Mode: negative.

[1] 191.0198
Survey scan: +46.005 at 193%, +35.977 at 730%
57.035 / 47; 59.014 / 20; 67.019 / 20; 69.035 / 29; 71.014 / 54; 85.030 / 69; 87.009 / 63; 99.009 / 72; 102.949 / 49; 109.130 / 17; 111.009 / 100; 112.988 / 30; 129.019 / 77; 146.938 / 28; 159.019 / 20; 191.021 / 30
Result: Likely formula C6H8O7 ([M-H]-, ion C6H7O7-). Estimated probability 0.91. Elutes at 0.7 min. Energy setting: 40.
Structure candidates for C6H8O7 [M-H]-, most likely first: 5-[(1S)-1,2-dihydroxyethyl]-3,3-dihydroxyoxolane-2,4-dione, O=C1OC(C(O)CO)C(=O)C1(O)O 0.06 | Glucaro-1,4-lactone, O=C1OC(C(O)C(=O)O)C(O)C1O 0.04 | 5-[(1S)-1,2-dihydroxyethyl]-3,4,5-trihydroxyfuran-2-one, O=C1OC(O)(C(O)CO)C(O)=C1O 0.04 | other 0.86
Peak formulas, by exact mass: m/z 191.021 precursor | m/z 129.019 C5H5O4- loss of CH2O3 | m/z 112.988 C4HO4- loss of C2H6O3 | m/z 111.009 C5H3O3- loss of CH4O4 | m/z 99.009 C4H3O3- loss of C2H4O4 | m/z 87.009 C3H3O3- loss of C3H4O4 | m/z 85.030 C4H5O2- loss of C2H2O5 | m/z 71.014 C3H3O2- loss of C3H4O5 | m/z 69.035 C4H5O- loss of C2H2O6 | m/z 67.019 C4H3O- loss of C2H4O6 | m/z 59.014 C2H3O2- loss of C4H4O5 | m/z 57.035 C3H5O- loss of C3H2O6

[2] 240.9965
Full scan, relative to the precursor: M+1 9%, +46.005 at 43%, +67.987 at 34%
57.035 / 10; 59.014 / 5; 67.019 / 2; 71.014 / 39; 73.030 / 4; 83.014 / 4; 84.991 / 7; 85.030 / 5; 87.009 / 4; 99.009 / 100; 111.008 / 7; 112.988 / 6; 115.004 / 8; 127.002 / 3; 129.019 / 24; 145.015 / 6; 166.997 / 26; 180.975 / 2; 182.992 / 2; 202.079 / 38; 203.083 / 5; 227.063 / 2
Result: Composition C7H6NaO8-; not identified further. Another ion of the same compound would help confirm this. Estimated probability 0.92. Elutes at 0.9 min. Energy setting: 40.
Peak formulas, by exact mass: m/z 166.997 C5H4NaO5- loss of C2H2O3 | m/z 145.015 C5H5O5- loss of C2HNaO3 | m/z 129.019 C5H5O4- loss of C2HNaO4 | m/z 115.004 C4H3O4- loss of C3H3NaO4 | m/z 112.988 C4HO4- loss of C3H5NaO4 | m/z 111.008 C5H3O3- loss of C2H3NaO5 | m/z 99.009 C4H3O3- loss of C3H3NaO5 | m/z 85.030 C4H5O2- loss of C3HNaO6 | m/z 84.991 CH2NaO3- loss of C6H4O5 | m/z 71.014 C3H3O2- loss of C4H3NaO6 | m/z 59.014 C2H3O2- loss of C5H3NaO6 | m/z 57.035 C3H5O- loss of C4HNaO7

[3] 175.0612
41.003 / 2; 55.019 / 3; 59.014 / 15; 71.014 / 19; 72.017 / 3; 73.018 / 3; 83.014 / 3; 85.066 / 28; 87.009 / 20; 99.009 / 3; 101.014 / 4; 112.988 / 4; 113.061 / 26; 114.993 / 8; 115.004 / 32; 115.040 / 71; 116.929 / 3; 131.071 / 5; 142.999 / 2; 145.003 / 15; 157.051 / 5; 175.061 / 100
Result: Composition C7H11O5-; not identified further. Estimated probability 1.00. Elutes at 0.9 min. Energy setting: 40.
Peak formulas, by exact mass: m/z 175.061 precursor | m/z 157.051 C7H9O4- loss of H2O | m/z 131.071 C6H11O3- loss of CO2 | m/z 115.040 C5H7O3- loss of C2H4O2 | m/z 115.004 C4H3O4- loss of C3H8O | m/z 113.061 C6H9O2- loss of CH2O3 | m/z 112.988 C4HO4- loss of C3H10O | m/z 99.009 C4H3O3- loss of C3H8O2 | m/z 87.009 C3H3O3- loss of C4H8O2 | m/z 85.066 C5H9O- loss of C2H2O4 | m/z 71.014 C3H3O2- loss of C4H8O3 | m/z 59.014 C2H3O2- loss of C5H8O3

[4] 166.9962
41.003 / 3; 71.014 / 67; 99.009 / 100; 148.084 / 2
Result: Composition C5H4NaO5-; not identified further. Another ion of the same compound would help confirm this. Estimated probability 0.96. Elutes at 0.9 min. Energy setting: 40.
Peak formulas, by exact mass: m/z 99.009 C4H3O3- loss of CHNaO2 | m/z 71.014 C3H3O2- loss of C2HNaO3

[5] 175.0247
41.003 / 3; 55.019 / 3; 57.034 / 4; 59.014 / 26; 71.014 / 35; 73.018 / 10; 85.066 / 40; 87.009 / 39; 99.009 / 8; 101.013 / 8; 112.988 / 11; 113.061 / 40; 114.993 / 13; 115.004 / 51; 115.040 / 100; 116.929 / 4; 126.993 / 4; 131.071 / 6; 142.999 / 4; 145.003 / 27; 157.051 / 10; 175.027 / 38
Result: Composition C6H7O6-; not identified further. Estimated probability 1.00. Elutes at 1.0 min. Energy setting: 40.
Peak formulas, by exact mass: m/z 115.004 C4H3O4- loss of C2H4O2 | m/z 112.988 C4HO4- loss of C2H6O2 | m/z 99.009 C4H3O3- loss of C2H4O3 | m/z 87.009 C3H3O3- loss of C3H4O3 | m/z 71.014 C3H3O2- loss of C3H4O4 | m/z 59.014 C2H3O2- loss of C4H4O4 | m/z 57.034 C3H5O- loss of C3H2O5

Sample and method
MS platform: Thermo Orbitrap Exploris 240
Run type: pooled QC
Sample: material: Plant; treatment factor: No Treatment; tissue factor: Pooled Sample
Data set: Untargeted analysis of Gastrolobium bilobum
Accession: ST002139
